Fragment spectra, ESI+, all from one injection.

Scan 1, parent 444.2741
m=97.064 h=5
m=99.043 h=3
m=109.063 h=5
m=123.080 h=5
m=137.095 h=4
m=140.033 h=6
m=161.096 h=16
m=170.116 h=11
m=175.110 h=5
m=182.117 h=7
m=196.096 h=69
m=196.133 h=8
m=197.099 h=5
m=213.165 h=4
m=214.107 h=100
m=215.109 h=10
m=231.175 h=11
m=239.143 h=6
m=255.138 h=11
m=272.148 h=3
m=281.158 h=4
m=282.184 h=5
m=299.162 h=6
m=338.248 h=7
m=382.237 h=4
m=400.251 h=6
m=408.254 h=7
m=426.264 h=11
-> Ion C26H38NO5+, likely [M+H]+ of C26H37NO5; structure open. RT 5.3 min.
Fragment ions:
  408.254 = C26H34NO3+ (2 H2O lost)
  382.237 = C24H32NO3+ (C2H6O2 lost)
  299.162 = C19H23O3+
  282.184 = C19H24NO+
  255.138 = C17H19O2+
  239.143 = C17H19O+
  214.107 = C10H16NO4+
  196.133 = C11H18NO2+
  196.096 = C10H14NO3+
  182.117 = C10H16NO2+
  175.110 = C12H15O+
  170.116 = C9H16NO2+
  161.096 = C11H13O+
  140.033 = C6H6NO3+
  137.095 = C9H13O+
  109.063 = C7H9O+
  97.064 = C6H9O+

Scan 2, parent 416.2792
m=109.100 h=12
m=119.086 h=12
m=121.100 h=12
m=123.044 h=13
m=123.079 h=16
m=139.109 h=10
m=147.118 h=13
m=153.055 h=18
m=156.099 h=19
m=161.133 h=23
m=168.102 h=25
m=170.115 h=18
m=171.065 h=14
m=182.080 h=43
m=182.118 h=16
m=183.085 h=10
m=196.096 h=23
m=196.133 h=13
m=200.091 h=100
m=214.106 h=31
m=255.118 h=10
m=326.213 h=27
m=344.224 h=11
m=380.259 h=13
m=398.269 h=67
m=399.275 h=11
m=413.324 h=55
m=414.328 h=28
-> Ion formula C25H38NO4+; adduct and structure open. RT 6.1 min.
Fragment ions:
  398.269 = C25H36NO3+ (H2O lost)
  214.106 = C10H16NO4+
  200.091 = C9H14NO4+
  196.133 = C11H18NO2+
  196.096 = C10H14NO3+
  182.080 = C9H12NO3+
  171.065 = C8H11O4+
  168.102 = C9H14NO2+
  153.055 = C8H9O3+
  109.100 = C8H13+

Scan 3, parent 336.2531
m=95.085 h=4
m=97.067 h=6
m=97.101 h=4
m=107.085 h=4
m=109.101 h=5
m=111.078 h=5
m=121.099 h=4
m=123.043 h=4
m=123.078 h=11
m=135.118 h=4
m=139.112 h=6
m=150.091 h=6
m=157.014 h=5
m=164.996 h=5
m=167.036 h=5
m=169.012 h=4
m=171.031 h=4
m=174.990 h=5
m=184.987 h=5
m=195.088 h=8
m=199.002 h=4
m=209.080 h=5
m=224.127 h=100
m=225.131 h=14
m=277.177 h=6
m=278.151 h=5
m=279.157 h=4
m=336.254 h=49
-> Ion formula C20H34NO3+; adduct and structure open. RT 6.0 min.
Fragment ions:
  336.254 = C20H34NO3+ precursor
  224.127 = C12H18NO3+
  150.091 = C9H12NO+
  139.112 = C9H15O+
  109.101 = C8H13+
  107.085 = C8H11+
  97.101 = C7H13+
  95.085 = C7H11+

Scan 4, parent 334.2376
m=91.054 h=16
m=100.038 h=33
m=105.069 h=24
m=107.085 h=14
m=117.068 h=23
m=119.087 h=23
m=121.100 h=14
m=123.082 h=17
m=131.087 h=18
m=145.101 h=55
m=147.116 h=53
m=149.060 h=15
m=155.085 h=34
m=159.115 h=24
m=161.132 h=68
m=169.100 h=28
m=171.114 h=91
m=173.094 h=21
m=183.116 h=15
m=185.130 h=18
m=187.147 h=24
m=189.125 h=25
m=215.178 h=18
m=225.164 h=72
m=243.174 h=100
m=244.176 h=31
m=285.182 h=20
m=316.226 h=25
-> Ion formula C20H32NO3+; adduct and structure open. RT 4.7 min.
Fragment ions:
  316.226 = C20H30NO2+ (H2O lost)
  243.174 = C17H23O+ (C3H9NO2 lost)
  215.178 = C16H23+
  187.147 = C14H19+
  183.116 = C14H15+
  173.094 = C12H13O+
  169.100 = C13H13+
  161.132 = C12H17+
  155.085 = C12H11+
  149.060 = C9H9O2+
  147.116 = C11H15+
  145.101 = C11H13+
  121.100 = C9H13+
  107.085 = C8H11+
  105.069 = C8H9+
  100.038 = C4H6NO2+
  91.054 = C7H7+

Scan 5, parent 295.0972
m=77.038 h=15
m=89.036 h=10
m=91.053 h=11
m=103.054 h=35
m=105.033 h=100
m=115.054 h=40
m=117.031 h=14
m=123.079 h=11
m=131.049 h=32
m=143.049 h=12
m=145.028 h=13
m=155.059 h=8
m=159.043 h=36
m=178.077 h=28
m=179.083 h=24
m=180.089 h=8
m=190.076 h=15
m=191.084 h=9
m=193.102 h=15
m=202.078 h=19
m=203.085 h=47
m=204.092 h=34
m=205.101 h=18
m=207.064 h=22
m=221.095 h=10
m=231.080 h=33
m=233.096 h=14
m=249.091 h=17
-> Ion formula C18H15O4+; adduct and structure open. RT 3.7 min.
Fragment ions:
  249.091 = C17H13O2+ (CH2O2 lost)
  233.096 = C17H13O+ (CH2O3 lost)
  231.080 = C17H11O+ (CH2O2 + H2O lost)
  221.095 = C16H13O+ (C2H2O3 lost)
  207.064 = C11H11O4+ (C7H4 lost)
  205.101 = C16H13+ (C2H2O4 lost)
  204.092 = C16H12+•
  203.085 = C16H11+ (C2H4O4 lost)
  202.078 = C16H10+•
  191.084 = C15H11+
  190.076 = C15H10+•
  178.077 = C14H10+•
  159.043 = C10H7O2+
  145.028 = C9H5O2+
  143.049 = C10H7O+
  131.049 = C9H7O+
  115.054 = C9H7+
  105.033 = C7H5O+
  103.054 = C8H7+
  91.053 = C7H7+
  77.038 = C6H5+

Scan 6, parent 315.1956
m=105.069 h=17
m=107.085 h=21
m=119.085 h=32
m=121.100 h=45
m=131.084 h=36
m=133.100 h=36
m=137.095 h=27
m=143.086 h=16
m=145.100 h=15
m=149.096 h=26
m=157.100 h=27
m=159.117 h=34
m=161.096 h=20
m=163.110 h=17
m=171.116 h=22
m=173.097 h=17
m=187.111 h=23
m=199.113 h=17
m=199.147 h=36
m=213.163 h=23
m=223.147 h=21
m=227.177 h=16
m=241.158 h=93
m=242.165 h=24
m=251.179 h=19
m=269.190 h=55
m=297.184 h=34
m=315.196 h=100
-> Ion formula C20H27O3+; adduct and structure open. RT 4.1 min.
Fragment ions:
  315.196 = C20H27O3+ precursor
  297.184 = C20H25O2+ (H2O lost)
  269.190 = C19H25O+ (CH2O2 lost)
  251.179 = C19H23+ (CH2O2 + H2O lost)
  242.165 = C17H22O+•
  241.158 = C17H21O+ (C3H6O2 lost)
  223.147 = C17H19+ (C3H8O3 lost)
  213.163 = C16H21+
  199.147 = C15H19+
  187.111 = C13H15O+
  171.116 = C13H15+
  163.110 = C11H15O+
  161.096 = C11H13O+
  159.117 = C12H15+
  157.100 = C12H13+
  149.096 = C10H13O+
  145.100 = C11H13+
  143.086 = C11H11+
  137.095 = C9H13O+
  133.100 = C10H13+
  131.084 = C10H11+
  119.085 = C9H11+
  107.085 = C8H11+
  105.069 = C8H9+

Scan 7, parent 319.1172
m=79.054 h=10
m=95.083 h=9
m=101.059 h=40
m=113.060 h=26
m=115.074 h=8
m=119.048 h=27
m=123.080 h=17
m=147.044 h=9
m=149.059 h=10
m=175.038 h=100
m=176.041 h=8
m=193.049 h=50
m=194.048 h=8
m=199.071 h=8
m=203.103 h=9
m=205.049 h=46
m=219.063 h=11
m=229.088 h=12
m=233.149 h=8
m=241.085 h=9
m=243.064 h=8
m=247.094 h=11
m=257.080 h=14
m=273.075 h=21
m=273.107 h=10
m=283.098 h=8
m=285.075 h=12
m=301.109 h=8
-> Ion C17H19O6+, likely [M+H]+ of C17H18O6; structure open. RT 3.7 min.
Ranked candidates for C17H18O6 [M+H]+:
  CC(=CCc1c(O)c2c(c(C)c1C=O)COC2=O)CCC(=O)O: 0.21
  Mycochromenic acid, COc1c(C)c2c(c3c1C=CC(C)(CCC(=O)O)O3)C(=O)OC2: 0.03
  COc1cc2c(c3c1C=CC(C(C)CCC(=O)O)O3)C(=O)OC2: 0.03
  not listed: 0.73
Fragment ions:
  285.075 = C16H13O5+ (CH6O lost)
  273.075 = C15H13O5+ (C2H6O lost)
  257.080 = C15H13O4+ (C2H6O2 lost)
  243.064 = C14H11O4+ (C3H8O2 lost)
  241.085 = C15H13O3+ (C2H6O3 lost)
  205.049 = C11H9O4+
  193.049 = C10H9O4+
  175.038 = C10H7O3+
  149.059 = C9H9O2+
  147.044 = C9H7O2+
  113.060 = C6H9O2+
  101.059 = C5H9O2+
  79.054 = C6H7+

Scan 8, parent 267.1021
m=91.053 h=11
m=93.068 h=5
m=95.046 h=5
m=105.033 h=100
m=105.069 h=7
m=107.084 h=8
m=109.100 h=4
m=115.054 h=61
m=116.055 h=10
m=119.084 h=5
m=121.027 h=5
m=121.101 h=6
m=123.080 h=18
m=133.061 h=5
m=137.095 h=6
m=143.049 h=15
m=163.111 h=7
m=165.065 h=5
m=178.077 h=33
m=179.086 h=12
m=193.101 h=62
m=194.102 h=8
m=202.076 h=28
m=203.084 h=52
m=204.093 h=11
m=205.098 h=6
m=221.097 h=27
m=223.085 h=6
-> Ion formula C17H15O3+; adduct and structure open. RT 3.8 min.
Fragment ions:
  204.093 = C16H12+•
  193.101 = C15H13+ (C2H2O3 lost)
  178.077 = C14H10+•
  143.049 = C10H7O+
  115.054 = C9H7+
  105.069 = C8H9+
  105.033 = C7H5O+
  91.053 = C7H7+

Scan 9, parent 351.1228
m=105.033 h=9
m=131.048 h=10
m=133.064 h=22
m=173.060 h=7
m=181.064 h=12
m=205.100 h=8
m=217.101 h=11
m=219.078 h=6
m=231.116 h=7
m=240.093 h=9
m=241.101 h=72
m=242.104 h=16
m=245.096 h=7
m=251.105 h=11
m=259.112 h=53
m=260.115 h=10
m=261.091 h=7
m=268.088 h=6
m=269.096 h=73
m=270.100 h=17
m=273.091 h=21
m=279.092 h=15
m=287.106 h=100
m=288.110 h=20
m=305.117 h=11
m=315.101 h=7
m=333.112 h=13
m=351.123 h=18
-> Ion C21H19O5+, likely [M+H]+ of C21H18O5; structure open. RT 3.7 min.
Fragment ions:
  351.123 = C21H19O5+ precursor
  315.101 = C21H15O3+ (2 H2O lost)
  305.117 = C20H17O3+ (CH2O2 lost)
  287.106 = C20H15O2+ (CH2O2 + H2O lost)
  273.091 = C19H13O2+ (C2H6O3 lost)
  261.091 = C18H13O2+ (C3H6O3 lost)
  259.112 = C19H15O+ (C2H4O4 lost)
  245.096 = C18H13O+
  241.101 = C19H13+
  231.116 = C18H15+
  217.101 = C17H13+
  205.100 = C16H13+
  181.064 = C13H9O+
  173.060 = C11H9O2+
  133.064 = C9H9O+
  131.048 = C9H7O+
  105.033 = C7H5O+

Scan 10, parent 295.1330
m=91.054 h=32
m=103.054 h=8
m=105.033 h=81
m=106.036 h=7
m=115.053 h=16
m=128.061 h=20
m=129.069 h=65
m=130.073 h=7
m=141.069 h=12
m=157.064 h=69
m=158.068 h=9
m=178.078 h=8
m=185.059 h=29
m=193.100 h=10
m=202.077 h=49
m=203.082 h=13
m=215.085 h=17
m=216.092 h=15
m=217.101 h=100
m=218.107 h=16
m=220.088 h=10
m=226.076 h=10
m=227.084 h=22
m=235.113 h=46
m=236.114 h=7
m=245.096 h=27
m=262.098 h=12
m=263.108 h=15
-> Ion formula C19H19O3+; adduct and structure open. RT 4.0 min.
Fragment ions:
  262.098 = C18H14O2+•
  245.096 = C18H13O+ (CH6O2 lost)
  227.084 = C18H11+ (CH8O3 lost)
  220.088 = C16H12O+•
  217.101 = C17H13+ (C2H6O3 lost)
  216.092 = C17H12+•
  215.085 = C17H11+ (C2H8O3 lost)
  202.077 = C16H10+•
  193.100 = C15H13+
  185.059 = C12H9O2+
  157.064 = C11H9O+
  141.069 = C11H9+
  129.069 = C10H9+
  128.061 = C10H8+•
  115.053 = C9H7+
  105.033 = C7H5O+
  103.054 = C8H7+
  91.054 = C7H7+

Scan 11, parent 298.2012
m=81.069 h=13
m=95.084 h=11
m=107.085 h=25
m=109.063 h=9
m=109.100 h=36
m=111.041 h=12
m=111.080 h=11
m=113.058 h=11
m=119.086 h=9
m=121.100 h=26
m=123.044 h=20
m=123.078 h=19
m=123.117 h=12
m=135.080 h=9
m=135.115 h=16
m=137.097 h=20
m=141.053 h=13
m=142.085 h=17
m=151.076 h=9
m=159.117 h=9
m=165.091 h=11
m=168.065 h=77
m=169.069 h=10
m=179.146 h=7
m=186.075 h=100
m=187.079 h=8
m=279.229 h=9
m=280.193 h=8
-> Ion formula C16H28NO4+; adduct and structure open. RT 5.0 min.
Fragment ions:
  186.075 = C8H12NO4+
  168.065 = C8H10NO3+
  159.117 = C12H15+
  151.076 = C9H11O2+
  142.085 = C7H12NO2+
  135.115 = C10H15+
  135.080 = C9H11O+
  123.117 = C9H15+
  119.086 = C9H11+
  111.080 = C7H11O+
  109.100 = C8H13+
  107.085 = C8H11+
  95.084 = C7H11+
  81.069 = C6H9+

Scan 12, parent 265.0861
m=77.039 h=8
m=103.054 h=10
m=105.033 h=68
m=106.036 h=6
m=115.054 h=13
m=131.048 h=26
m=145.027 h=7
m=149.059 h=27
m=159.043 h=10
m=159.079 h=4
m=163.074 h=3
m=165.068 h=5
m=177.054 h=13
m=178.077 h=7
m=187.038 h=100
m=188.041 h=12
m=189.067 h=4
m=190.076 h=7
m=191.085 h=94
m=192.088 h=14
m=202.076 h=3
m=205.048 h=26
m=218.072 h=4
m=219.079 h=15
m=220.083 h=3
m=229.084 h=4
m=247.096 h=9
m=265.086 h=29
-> Ion formula C17H13O3+; adduct and structure open. RT 4.1 min.
Fragment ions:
  265.086 = C17H13O3+ precursor
  219.079 = C16H11O+ (CH2O2 lost)
  191.085 = C15H11+ (C2H2O3 lost)
  187.038 = C11H7O3+ (C6H6 lost)
  177.054 = C10H9O3+ (C7H4 lost)
  159.043 = C10H7O2+
  149.059 = C9H9O2+
  131.048 = C9H7O+
  115.054 = C9H7+
  105.033 = C7H5O+
  103.054 = C8H7+
  77.039 = C6H5+

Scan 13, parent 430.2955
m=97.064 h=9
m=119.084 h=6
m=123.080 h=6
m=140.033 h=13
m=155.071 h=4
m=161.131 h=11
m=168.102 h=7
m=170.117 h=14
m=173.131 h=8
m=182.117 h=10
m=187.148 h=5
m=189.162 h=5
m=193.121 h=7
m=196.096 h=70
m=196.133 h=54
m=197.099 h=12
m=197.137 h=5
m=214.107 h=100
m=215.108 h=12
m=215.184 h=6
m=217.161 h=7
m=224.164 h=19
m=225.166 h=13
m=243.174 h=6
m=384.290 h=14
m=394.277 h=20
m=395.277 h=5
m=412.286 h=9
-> Ion C26H40NO4+, likely [M+H]+ of C26H39NO4; structure open. RT 5.5 min.
Ranked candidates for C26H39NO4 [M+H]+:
  CCC(C)c1c(O)c(C(=O)C2C3C(C)CC(C)CC3C=CC2C2(C)OC2C)c(O)n1C: 0.45
  CC(C)CC1C(=O)C(=C(O)C2C3C(C)CC(C)CC3C=CC2C2(C)OC2C)C(=O)N1C: 0.15
  C=C(C(C)O)C1C=CC2CC(C)CC(C)C2C1C(O)=C1C(=O)C(C(C)CC)N(C)C1=O: 0.10
  CCC(C)C1C(=O)C2(C(=O)C3C4C(C)CC(C)CC4C=CC3C(C)(O)C2C)C(=O)N1C: 0.09
  not listed: 0.21
Fragment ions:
  384.290 = C25H38NO2+ (CH2O2 lost)
  243.174 = C17H23O+
  224.164 = C13H22NO2+
  214.107 = C10H16NO4+
  196.133 = C11H18NO2+
  196.096 = C10H14NO3+
  193.121 = C12H17O2+
  189.162 = C14H21+
  187.148 = C14H19+
  182.117 = C10H16NO2+
  173.131 = C13H17+
  170.117 = C9H16NO2+
  161.131 = C12H17+
  155.071 = C8H11O3+
  140.033 = C6H6NO3+
  97.064 = C6H9O+

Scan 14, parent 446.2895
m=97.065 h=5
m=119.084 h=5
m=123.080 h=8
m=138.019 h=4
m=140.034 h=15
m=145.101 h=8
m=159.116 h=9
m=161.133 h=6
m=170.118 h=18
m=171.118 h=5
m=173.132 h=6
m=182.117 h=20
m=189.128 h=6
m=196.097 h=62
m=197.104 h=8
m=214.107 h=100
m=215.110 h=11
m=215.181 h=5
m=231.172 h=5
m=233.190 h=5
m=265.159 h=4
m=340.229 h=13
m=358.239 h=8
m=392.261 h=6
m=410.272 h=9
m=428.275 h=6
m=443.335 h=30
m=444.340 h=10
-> Ion C26H40NO5+, likely [M+H]+ of C26H39NO5; structure open. RT 5.5 min.
Fragment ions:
  233.190 = C16H25O+
  214.107 = C10H16NO4+
  196.097 = C10H14NO3+
  189.128 = C13H17O+
  182.117 = C10H16NO2+
  173.132 = C13H17+
  170.118 = C9H16NO2+
  159.116 = C12H15+
  145.101 = C11H13+
  140.034 = C6H6NO3+
  138.019 = C6H4NO3+
  97.065 = C6H9O+

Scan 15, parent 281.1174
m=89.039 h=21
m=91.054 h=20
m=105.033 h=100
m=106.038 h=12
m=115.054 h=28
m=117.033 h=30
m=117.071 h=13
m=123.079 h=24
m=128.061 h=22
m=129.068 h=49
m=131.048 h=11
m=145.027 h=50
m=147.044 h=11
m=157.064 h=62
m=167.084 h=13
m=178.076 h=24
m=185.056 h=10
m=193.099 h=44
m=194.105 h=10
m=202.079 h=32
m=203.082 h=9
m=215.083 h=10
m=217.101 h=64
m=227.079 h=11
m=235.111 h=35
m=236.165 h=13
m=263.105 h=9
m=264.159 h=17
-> Ion C18H17O3+, likely [M+H]+ of C18H16O3; structure open. RT 3.7 min.
Fragment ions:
  263.105 = C18H15O2+ (H2O lost)
  235.111 = C17H15O+ (CH2O2 lost)
  217.101 = C17H13+ (CH2O2 + H2O lost)
  178.076 = C14H10+•
  167.084 = C13H11+
  157.064 = C11H9O+
  147.044 = C9H7O2+
  131.048 = C9H7O+
  128.061 = C10H8+•
  117.033 = C8H5O+
  115.054 = C9H7+
  105.033 = C7H5O+
  91.054 = C7H7+
  89.039 = C7H5+

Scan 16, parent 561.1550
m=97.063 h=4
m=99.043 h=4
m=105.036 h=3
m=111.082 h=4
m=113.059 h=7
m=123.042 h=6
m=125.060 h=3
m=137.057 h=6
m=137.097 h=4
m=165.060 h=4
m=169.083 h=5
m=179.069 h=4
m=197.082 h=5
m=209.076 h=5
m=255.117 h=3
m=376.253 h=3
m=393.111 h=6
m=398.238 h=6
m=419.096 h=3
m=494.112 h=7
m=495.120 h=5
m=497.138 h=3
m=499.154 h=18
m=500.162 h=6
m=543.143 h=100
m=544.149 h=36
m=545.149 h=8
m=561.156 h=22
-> Formula C25H18F2N10O4 ([M+H]+), rings plus double bonds: 21. No structure assigned. RT 4.4 min.
Fragment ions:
  561.156 = C25H19F2N10O4+ precursor
  543.143 = C25H17F2N10O3+ (H2O lost)
  499.154 = C24H17F2N10O+ (CH2O3 lost)
  495.120 = C24H13F2N10O+ (CH6O3 lost)
  209.076 = C12H11F2O+
  113.059 = C6H9O2+
  99.043 = C5H7O2+

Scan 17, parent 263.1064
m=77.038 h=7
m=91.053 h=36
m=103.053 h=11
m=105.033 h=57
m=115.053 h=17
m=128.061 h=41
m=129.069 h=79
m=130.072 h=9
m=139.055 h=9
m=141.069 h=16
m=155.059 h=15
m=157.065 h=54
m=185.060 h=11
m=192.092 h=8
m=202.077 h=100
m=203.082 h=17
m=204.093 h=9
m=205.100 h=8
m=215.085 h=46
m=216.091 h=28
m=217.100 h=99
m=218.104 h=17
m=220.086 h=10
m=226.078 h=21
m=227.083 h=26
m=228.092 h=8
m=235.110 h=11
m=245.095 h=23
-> Ion C18H15O2+, likely [M+H]+ of C18H14O2; structure open. RT 3.9 min.
Fragment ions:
  245.095 = C18H13O+ (H2O lost)
  235.110 = C17H15O+ (CO lost)
  217.100 = C17H13+ (CH2O2 lost)
  215.085 = C17H11+ (CH4O2 lost)
  205.100 = C16H13+ (C2H2O2 lost)
  202.077 = C16H10+•
  157.065 = C11H9O+
  141.069 = C11H9+
  139.055 = C11H7+
  129.069 = C10H9+
  128.061 = C10H8+•
  105.033 = C7H5O+
  103.053 = C8H7+
  91.053 = C7H7+
  77.038 = C6H5+

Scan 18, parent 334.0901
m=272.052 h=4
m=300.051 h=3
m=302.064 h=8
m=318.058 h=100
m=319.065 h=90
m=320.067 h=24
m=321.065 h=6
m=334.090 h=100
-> Ion C20H16NO2S+, likely [M+H]+ of C20H15NO2S; structure open. RT 4.8 min.
Fragment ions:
  334.090 = C20H16NO2S+ precursor
  319.065 = C19H13NO2S+•
  318.058 = C19H12NO2S+ (CH4 lost)

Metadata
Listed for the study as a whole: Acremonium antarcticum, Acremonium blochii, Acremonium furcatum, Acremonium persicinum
Mass spectrometer: impact HD
Preparation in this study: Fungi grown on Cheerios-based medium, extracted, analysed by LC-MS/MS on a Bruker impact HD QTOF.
Run details: method: LC-MS/MS, Bruker impact HD; medium: Cheerios-based medium
Title: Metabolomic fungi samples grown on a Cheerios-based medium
